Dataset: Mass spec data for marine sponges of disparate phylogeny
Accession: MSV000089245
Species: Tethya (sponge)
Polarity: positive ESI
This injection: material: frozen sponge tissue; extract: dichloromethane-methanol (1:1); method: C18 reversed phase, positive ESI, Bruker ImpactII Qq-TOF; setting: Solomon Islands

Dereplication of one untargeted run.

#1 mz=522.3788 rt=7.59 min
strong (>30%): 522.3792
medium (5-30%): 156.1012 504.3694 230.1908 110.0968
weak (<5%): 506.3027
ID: Best ion formula, uncertain: C30H52NO6+. Estimated probability 0.87.
Possible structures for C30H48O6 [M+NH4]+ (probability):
  0.18 CC12CCC(C(C)(C)O)(OCC34CCC56CC57CCC(O)C(C)(C)C7CCC6C3(C)C(O)C(O)C14)O2
  0.07 CC1C(O)C2OC3(OC2C(C)(C)O)C1C1(C)CCC24CC25CCC(O)C(C)(C)C5CCC4C1(C)C3O
  0.04 CC1CC2OC3(CC4(C)C5C(O)C(O)C6C(C)(C)C(O)CCC67CC57CCC4(C)C13)OC2C(C)(C)O
  0.71 none of these
Peak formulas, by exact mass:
  522.3792 precursor
  504.3694 C30H50NO5+ loss of H2O
  230.1908 C16H24N+
  156.1012 C8H14NO2+
  110.0968 C7H12N+

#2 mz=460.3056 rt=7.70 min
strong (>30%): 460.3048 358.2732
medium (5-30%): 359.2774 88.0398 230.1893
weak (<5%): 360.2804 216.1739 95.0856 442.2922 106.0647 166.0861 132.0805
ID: Best formula C27H41NO5 as [M+H]+; not identified further.
Peak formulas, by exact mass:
  460.3048 precursor
  358.2732 C23H36NO2+ loss of C4H6O3
  230.1893 C16H24N+
  88.0398 C3H6NO2+

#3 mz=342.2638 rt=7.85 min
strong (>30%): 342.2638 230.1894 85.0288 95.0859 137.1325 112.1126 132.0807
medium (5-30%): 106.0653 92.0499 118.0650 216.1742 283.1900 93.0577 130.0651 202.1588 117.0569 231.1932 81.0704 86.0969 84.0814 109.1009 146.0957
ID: The ion is C19H36NO4+. Estimated probability 1.00.
Peak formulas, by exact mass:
  342.2638 precursor
  283.1900 C16H27O4+ loss of C3H9N
  230.1894 C16H24N+ loss of C3H12O4
  146.0957 C10H12N+ loss of C9H24O4
  132.0807 C9H10N+
  130.0651 C9H8N+
  118.0650 C8H8N+
  112.1126 C7H14N+
  109.1009 C8H13+
  106.0653 C7H8N+
  95.0859 C7H11+
  92.0499 C6H6N+
  86.0969 C5H12N+
  85.0288 C4H5O2+
  84.0814 C5H10N+
  81.0704 C6H9+

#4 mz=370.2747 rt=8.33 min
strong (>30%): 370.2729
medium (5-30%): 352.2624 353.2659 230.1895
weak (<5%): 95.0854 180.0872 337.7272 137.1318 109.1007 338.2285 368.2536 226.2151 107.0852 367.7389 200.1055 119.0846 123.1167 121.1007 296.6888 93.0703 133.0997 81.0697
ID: Best ion formula, uncertain: C24H36NO2+. Estimated probability 0.69.
Possible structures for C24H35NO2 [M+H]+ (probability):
  0.05 CC1(C)CCCC2(C)C1CCC1(C)c3cc(CCC(=O)O)ncc3CCC12
  0.04 CC1(C)CCCC2(C)C1CCC(C)(O)C2CC1=NOC(c2ccccc2)C1
  0.03 O=C1OC2CCCCC2C2(CCCCC2)C1CCCCNc1ccccc1
  0.88 none of these
Peak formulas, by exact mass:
  370.2729 precursor
  352.2624 C24H34NO+ loss of H2O
  230.1895 C16H24N+ loss of C8H12O2
  226.2151 C14H28NO+ loss of C10H8O
  200.1055 C13H14NO+ loss of C11H22O
  119.0846 C9H11+
  109.1007 C8H13+
  107.0852 C8H11+
  95.0854 C7H11+
  93.0703 C7H9+
  81.0697 C6H9+

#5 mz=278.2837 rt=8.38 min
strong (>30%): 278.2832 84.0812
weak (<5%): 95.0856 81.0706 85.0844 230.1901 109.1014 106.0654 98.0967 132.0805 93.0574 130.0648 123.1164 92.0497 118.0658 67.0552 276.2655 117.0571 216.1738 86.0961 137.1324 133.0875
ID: The ion is C19H36N+. Estimated probability 1.00.
Possible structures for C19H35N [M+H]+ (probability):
  0.17 Perhexiline, C1CCC(C(CC2CCCCN2)C2CCCCC2)CC1
  0.08 C=CCCCCCCCC1CCC2CCCCC(C)N12
  0.05 277D 2,5-Pyrrolidine trans, C=CCCCCCCCC1CCC(CCCCC=C)N1
  0.70 none of these
Peak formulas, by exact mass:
  278.2832 precursor
  109.1014 C8H13+ loss of C11H23N
  95.0856 C7H11+ loss of C12H25N
  84.0812 C5H10N+ loss of C14H26
  81.0706 C6H9+ loss of C13H27N

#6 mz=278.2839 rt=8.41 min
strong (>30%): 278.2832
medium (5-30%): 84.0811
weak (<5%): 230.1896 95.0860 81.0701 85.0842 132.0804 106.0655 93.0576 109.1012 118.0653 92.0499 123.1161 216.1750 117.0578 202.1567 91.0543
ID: The ion is C19H36N+. Estimated probability 1.00.
Possible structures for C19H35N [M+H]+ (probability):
  0.17 Perhexiline, C1CCC(C(CC2CCCCN2)C2CCCCC2)CC1
  0.08 C=CCCCCCCCC1CCC2CCCCC(C)N12
  0.05 277D 2,5-Pyrrolidine trans, C=CCCCCCCCC1CCC(CCCCC=C)N1
  0.70 none of these
Peak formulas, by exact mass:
  278.2832 precursor
  109.1012 C8H13+ loss of C11H23N
  95.0860 C7H11+ loss of C12H25N
  84.0811 C5H10N+ loss of C14H26
  81.0701 C6H9+ loss of C13H27N

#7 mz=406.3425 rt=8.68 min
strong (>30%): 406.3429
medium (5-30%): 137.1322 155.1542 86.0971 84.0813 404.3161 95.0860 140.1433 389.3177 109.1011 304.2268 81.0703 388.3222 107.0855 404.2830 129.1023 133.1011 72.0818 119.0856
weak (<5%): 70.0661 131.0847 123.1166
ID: C24H44N3O2+; most likely C24H43N3O2 as [M+H]+. No structure assigned. Estimated probability 0.71.
Peak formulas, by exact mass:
  406.3429 precursor
  389.3177 C24H41N2O2+ loss of NH3
  304.2268 C19H30NO2+ loss of C5H14N2
  155.1542 C9H19N2+
  140.1433 C9H18N+
  131.0847 C10H11+
  129.1023 C6H13N2O+
  119.0856 C9H11+
  109.1011 C8H13+
  107.0855 C8H11+
  95.0860 C7H11+
  86.0971 C5H12N+
  84.0813 C5H10N+
  81.0703 C6H9+
  72.0818 C4H10N+
  70.0661 C4H8N+

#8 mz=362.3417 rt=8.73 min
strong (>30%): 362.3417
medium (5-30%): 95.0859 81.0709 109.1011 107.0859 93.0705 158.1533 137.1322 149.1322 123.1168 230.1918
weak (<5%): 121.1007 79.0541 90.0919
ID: C24H44NO+; most likely C24H43NO as [M+H]+. No structure assigned. Likely class: Prenol lipids. Estimated probability 0.85.
Peak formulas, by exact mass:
  362.3417 precursor
  158.1533 C9H20NO+
  149.1322 C11H17+
  109.1011 C8H13+
  107.0859 C8H11+
  95.0859 C7H11+
  93.0705 C7H9+
  90.0919 C4H12NO+
  81.0709 C6H9+
  79.0541 C6H7+

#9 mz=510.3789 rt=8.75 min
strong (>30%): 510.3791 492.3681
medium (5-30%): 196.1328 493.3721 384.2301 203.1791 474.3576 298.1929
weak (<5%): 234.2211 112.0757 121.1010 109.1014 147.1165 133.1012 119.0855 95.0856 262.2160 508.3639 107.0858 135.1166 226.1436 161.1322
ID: The ion is C29H52NO6+. Estimated probability 0.98.
Peak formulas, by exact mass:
  510.3791 precursor
  492.3681 C29H50NO5+ loss of H2O
  474.3576 C29H48NO4+ loss of 2 H2O
  262.2160 C17H28NO+
  234.2211 C16H28N+
  226.1436 C12H20NO3+
  203.1791 C15H23+
  196.1328 C11H18NO2+
  161.1322 C12H17+
  147.1165 C11H15+
  119.0855 C9H11+
  112.0757 C6H10NO+
  109.1014 C8H13+
  107.0858 C8H11+
  95.0856 C7H11+

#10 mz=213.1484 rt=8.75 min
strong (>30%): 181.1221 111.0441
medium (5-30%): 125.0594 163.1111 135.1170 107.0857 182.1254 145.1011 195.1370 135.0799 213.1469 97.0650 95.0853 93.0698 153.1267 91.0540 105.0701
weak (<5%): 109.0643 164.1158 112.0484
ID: The ion is C12H21O3+. Estimated probability 1.00.
Peak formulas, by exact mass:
  213.1469 precursor
  195.1370 C12H19O2+ loss of H2O
  181.1221 C11H17O2+ loss of CH4O
  163.1111 C11H15O+ loss of CH6O2
  153.1267 C10H17O+ loss of C2H4O2
  145.1011 C11H13+ loss of CH8O3
  135.0799 C9H11O+ loss of C3H10O2
  125.0594 C7H9O2+ loss of C5H12O
  111.0441 C6H7O2+ loss of C6H14O
  107.0857 C8H11+ loss of C4H10O3
  105.0701 C8H9+ loss of C4H12O3
  97.0650 C6H9O+ loss of C6H12O2
  95.0853 C7H11+ loss of C5H10O3
  93.0698 C7H9+ loss of C5H12O3
  91.0540 C7H7+ loss of C5H14O3

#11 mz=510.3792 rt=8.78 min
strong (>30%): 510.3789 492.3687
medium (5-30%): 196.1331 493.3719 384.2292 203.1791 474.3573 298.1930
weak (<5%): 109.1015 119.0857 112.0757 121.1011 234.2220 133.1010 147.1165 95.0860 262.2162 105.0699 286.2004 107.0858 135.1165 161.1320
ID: The ion is C29H52NO6+. Estimated probability 0.98.
Peak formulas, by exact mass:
  510.3789 precursor
  492.3687 C29H50NO5+ loss of H2O
  474.3573 C29H48NO4+ loss of 2 H2O
  286.2004 C15H28NO4+
  262.2162 C17H28NO+
  234.2220 C16H28N+
  203.1791 C15H23+
  196.1331 C11H18NO2+
  161.1320 C12H17+
  147.1165 C11H15+
  119.0857 C9H11+
  112.0757 C6H10NO+
  109.1015 C8H13+
  107.0858 C8H11+
  105.0699 C8H9+
  95.0860 C7H11+

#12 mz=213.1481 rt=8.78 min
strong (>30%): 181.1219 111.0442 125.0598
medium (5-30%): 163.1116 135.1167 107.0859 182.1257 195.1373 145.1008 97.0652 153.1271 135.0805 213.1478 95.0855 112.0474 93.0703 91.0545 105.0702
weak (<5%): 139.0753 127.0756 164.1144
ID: The ion is C12H21O3+. Estimated probability 1.00.
Peak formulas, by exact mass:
  213.1478 precursor
  195.1373 C12H19O2+ loss of H2O
  181.1219 C11H17O2+ loss of CH4O
  163.1116 C11H15O+ loss of CH6O2
  153.1271 C10H17O+ loss of C2H4O2
  145.1008 C11H13+ loss of CH8O3
  139.0753 C8H11O2+ loss of C4H10O
  135.0805 C9H11O+ loss of C3H10O2
  127.0756 C7H11O2+ loss of C5H10O
  125.0598 C7H9O2+ loss of C5H12O
  111.0442 C6H7O2+ loss of C6H14O
  107.0859 C8H11+ loss of C4H10O3
  105.0702 C8H9+ loss of C4H12O3
  97.0652 C6H9O+ loss of C6H12O2
  95.0855 C7H11+ loss of C5H10O3
  93.0703 C7H9+ loss of C5H12O3
  91.0545 C7H7+ loss of C5H14O3

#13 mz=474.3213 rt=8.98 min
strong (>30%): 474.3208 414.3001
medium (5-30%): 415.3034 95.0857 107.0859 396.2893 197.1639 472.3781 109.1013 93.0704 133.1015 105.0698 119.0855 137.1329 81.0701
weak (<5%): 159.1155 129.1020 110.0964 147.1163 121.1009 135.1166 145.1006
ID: The ion is C28H44NO5+. Estimated probability 0.93.
Peak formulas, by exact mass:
  474.3208 precursor
  414.3001 C26H40NO3+ loss of C2H4O2
  396.2893 C26H38NO2+ loss of C2H6O3
  159.1155 C12H15+
  147.1163 C11H15+
  145.1006 C11H13+
  119.0855 C9H11+
  110.0964 C7H12N+
  109.1013 C8H13+
  107.0859 C8H11+
  105.0698 C8H9+
  95.0857 C7H11+
  93.0704 C7H9+
  81.0701 C6H9+

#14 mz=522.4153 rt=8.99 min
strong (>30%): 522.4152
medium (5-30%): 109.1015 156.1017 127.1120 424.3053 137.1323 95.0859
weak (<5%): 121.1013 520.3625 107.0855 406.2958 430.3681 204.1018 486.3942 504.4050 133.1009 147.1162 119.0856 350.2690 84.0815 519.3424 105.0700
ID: C31H56NO5+; most likely C31H55NO5 as [M+H]+. No structure assigned. Estimated probability 0.80.
Peak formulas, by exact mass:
  522.4152 precursor
  504.4050 C31H54NO4+ loss of H2O
  486.3942 C31H52NO3+ loss of 2 H2O
  430.3681 C28H48NO2+ loss of C3H8O3
  424.3053 C24H42NO5+ loss of C7H14
  406.2958 C24H40NO4+ loss of C7H16O
  350.2690 C21H36NO3+ loss of C10H20O2
  204.1018 C12H14NO2+
  156.1017 C8H14NO2+
  147.1162 C11H15+
  127.1120 C8H15O+
  119.0856 C9H11+
  109.1015 C8H13+
  107.0855 C8H11+
  105.0700 C8H9+
  95.0859 C7H11+
  84.0815 C5H10N+

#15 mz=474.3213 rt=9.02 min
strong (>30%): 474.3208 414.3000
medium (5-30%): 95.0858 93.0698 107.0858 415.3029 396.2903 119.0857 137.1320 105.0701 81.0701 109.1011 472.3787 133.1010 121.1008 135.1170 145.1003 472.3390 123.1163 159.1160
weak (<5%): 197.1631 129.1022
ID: The ion is C28H44NO5+. Estimated probability 0.93.
Peak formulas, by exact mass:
  474.3208 precursor
  414.3000 C26H40NO3+ loss of C2H4O2
  396.2903 C26H38NO2+ loss of C2H6O3
  159.1160 C12H15+
  145.1003 C11H13+
  119.0857 C9H11+
  109.1011 C8H13+
  107.0858 C8H11+
  105.0701 C8H9+
  95.0858 C7H11+
  93.0698 C7H9+
  81.0701 C6H9+

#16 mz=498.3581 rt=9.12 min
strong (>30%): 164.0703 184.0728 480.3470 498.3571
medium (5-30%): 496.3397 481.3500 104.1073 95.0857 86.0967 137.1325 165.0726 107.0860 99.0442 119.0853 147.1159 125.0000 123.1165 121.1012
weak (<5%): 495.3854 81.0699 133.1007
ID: The ion is best explained as C31H48NO4+.
Peak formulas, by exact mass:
  498.3571 precursor
  480.3470 C31H46NO3+ loss of H2O
  164.0703 C9H10NO2+
  147.1159 C11H15+
  119.0853 C9H11+
  107.0860 C8H11+
  104.1073 C5H14NO+
  99.0442 C5H7O2+
  95.0857 C7H11+
  86.0967 C5H12N+
  81.0699 C6H9+

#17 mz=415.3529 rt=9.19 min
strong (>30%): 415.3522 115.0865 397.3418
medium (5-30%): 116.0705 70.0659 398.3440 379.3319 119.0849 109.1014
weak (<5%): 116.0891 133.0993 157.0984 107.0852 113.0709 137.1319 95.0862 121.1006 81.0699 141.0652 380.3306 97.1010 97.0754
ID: C23H47N2O4+; most likely C23H46N2O4 as [M+H]+. No structure assigned. Likely class: Carboxylic acids and derivatives. Estimated probability 0.97.
Peak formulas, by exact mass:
  415.3522 precursor
  397.3418 C23H45N2O3+ loss of H2O
  379.3319 C23H43N2O2+ loss of 2 H2O
  119.0849 C9H11+
  116.0705 C5H10NO2+
  115.0865 C5H11N2O+
  113.0709 C5H9N2O+
  109.1014 C8H13+
  107.0852 C8H11+
  95.0862 C7H11+
  70.0659 C4H8N+

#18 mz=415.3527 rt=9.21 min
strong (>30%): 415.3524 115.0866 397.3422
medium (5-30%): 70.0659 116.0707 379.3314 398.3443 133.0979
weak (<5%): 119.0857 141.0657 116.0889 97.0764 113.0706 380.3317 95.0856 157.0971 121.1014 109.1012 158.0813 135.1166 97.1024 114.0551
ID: C23H47N2O4+; most likely C23H46N2O4 as [M+H]+. No structure assigned. Likely class: Carboxylic acids and derivatives. Estimated probability 0.95.
Possible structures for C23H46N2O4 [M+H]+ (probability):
  0.26 3-hydroxyoctadecanoyl ornithine, CCCCCCCCCCCCCCCC(O)CC(=O)NC(CCCN)C(=O)O
  0.06 CCCCCCC(O)CCCCCCCCCCC(=O)NC(CCCN)C(=O)O (in silico)
  0.68 none of these
Peak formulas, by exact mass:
  415.3524 precursor
  397.3422 C23H45N2O3+ loss of H2O
  379.3314 C23H43N2O2+ loss of 2 H2O
  141.0657 C6H9N2O2+
  119.0857 C9H11+
  116.0707 C5H10NO2+
  115.0866 C5H11N2O+
  70.0659 C4H8N+

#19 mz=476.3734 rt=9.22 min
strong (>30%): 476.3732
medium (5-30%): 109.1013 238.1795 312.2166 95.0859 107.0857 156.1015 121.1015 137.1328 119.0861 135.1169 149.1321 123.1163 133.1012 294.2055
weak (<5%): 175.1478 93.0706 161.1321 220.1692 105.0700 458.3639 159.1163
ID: The ion is C29H50NO4+. Estimated probability 0.94.
Peak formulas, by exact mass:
  476.3732 precursor
  458.3639 C29H48NO3+ loss of H2O
  312.2166 C17H30NO4+ loss of C12H20
  294.2055 C17H28NO3+ loss of C12H22O
  238.1795 C14H24NO2+
  220.1692 C14H22NO+
  175.1478 C13H19+
  161.1321 C12H17+
  159.1163 C12H15+
  156.1015 C8H14NO2+
  149.1321 C11H17+
  119.0861 C9H11+
  109.1013 C8H13+
  107.0857 C8H11+
  105.0700 C8H9+
  95.0859 C7H11+
  93.0706 C7H9+

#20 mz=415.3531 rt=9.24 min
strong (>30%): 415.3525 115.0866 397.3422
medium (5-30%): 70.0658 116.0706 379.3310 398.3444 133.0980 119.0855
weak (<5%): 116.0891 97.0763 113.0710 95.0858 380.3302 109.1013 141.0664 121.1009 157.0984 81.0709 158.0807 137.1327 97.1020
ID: C23H47N2O4+; most likely C23H46N2O4 as [M+H]+. No structure assigned. Likely class: Carboxylic acids and derivatives. Estimated probability 0.95.
Possible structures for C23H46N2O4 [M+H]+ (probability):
  0.26 3-hydroxyoctadecanoyl ornithine, CCCCCCCCCCCCCCCC(O)CC(=O)NC(CCCN)C(=O)O
  0.06 CCCCCCC(O)CCCCCCCCCCC(=O)NC(CCCN)C(=O)O (in silico)
  0.68 none of these
Peak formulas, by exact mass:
  415.3525 precursor
  397.3422 C23H45N2O3+ loss of H2O
  379.3310 C23H43N2O2+ loss of 2 H2O
  119.0855 C9H11+
  116.0706 C5H10NO2+
  115.0866 C5H11N2O+
  113.0710 C5H9N2O+
  97.0763 C5H9N2+
  70.0658 C4H8N+
